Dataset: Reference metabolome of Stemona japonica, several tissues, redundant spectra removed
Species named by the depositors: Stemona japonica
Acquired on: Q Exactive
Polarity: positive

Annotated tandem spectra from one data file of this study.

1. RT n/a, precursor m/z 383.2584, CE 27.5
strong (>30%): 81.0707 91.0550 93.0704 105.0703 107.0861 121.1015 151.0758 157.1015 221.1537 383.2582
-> Ion C25H35O3+, likely [M+H]+ of C25H34O3; structure open.
Peak assignments: 81.0707: C6H9+; 91.0550: C7H7+; 93.0704: C7H9+; 105.0703: C8H9+; 107.0861: C8H11+; 121.1015: C9H13+; 151.0758: C9H11O2+; 157.1015: C12H13+; 221.1537: C14H21O2+; 383.2582: C25H35O3+ (precursor)
Ranked candidates for C25H34O3 [M+H]+: 5,6-epoxy-3-hydroxy-5,6-dihydro-12'-apo-beta-caroten-12'-al, CC(C=O)=CC=CC=C(C)C=CC=C(C)C=CC12OC1(C)CC(O)CC2(C)C (25%); CC(C=O)=CC=CC=C(C)C=CC=C(C)C=C=C1C(C)(C)CC(O)CC1(C)O (4%); CC(C=CC=C(C)C=CC1=C(C)C(=O)C(O)CC1(C)C)=CC=CC=C(C)CO (in silico) (3%); none of these (68%)

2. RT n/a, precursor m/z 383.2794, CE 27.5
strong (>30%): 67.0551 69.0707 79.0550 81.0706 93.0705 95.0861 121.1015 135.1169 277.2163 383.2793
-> Ion formula C22H39O5+; adduct and structure open.
Peak assignments: 67.0551: C5H7+; 69.0707: C5H9+; 79.0550: C6H7+; 81.0706: C6H9+; 93.0705: C7H9+; 95.0861: C7H11+; 121.1015: C9H13+; 135.1169: C10H15+; 277.2163: C18H29O2+; 383.2793: C22H39O5+ (precursor)

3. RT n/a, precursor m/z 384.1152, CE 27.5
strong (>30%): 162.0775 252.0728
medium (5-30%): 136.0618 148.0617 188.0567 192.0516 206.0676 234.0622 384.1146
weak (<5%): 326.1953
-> Putatively S-N6-succinyladenosine (C14H17N5O8, [M+H]+): O=C(O)CC(Nc1ncnc2c1ncn2C1OC(CO)C(O)C1O)C(=O)O. Compound class: Nucleosides, nucleotides, and analogues / Purine nucleosides.
Peak assignments: 136.0618: C5H6N5+ protonated adenine; 148.0617: C6H6N5+; 162.0775: C7H8N5+; 188.0567: C8H6N5O+; 192.0516: C7H6N5O2+; 206.0676: C8H8N5O2+; 234.0622: C9H8N5O3+; 252.0728: C9H10N5O4+ (piece *n1cnc2c(NC(CC(=O)O)C(=O)O)ncnc21); 384.1146: C14H18N5O8+ (precursor)

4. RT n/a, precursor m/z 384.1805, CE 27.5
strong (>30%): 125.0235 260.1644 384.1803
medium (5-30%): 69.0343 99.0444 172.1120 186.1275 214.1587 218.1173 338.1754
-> Ion formula C22H26NO5+; adduct and structure open.
Peak assignments: 69.0343: C4H5O+; 99.0444: C5H7O2+; 125.0235: C6H5O3+; 172.1120: C12H14N+; 186.1275: C13H16N+; 214.1587: C15H20N+; 218.1173: C13H16NO2+; 260.1644: C16H22NO2+; 338.1754: C21H24NO3+ loss of CH2O2; 384.1803: C22H26NO5+ (precursor)

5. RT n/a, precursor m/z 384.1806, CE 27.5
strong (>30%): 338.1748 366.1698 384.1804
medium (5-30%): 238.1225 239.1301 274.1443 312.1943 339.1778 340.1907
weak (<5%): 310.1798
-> Ion C22H26NO5+, likely [M+H]+ of C22H25NO5; structure open.
Peak assignments: 238.1225: C16H16NO+; 239.1301: C16H17NO+•; 274.1443: C16H20NO3+; 310.1798: C20H24NO2+ loss of C2H2O3; 338.1748: C21H24NO3+ loss of CH2O2; 340.1907: C21H26NO3+ loss of CO2; 366.1698: C22H24NO4+ loss of H2O; 384.1804: C22H26NO5+ (precursor)
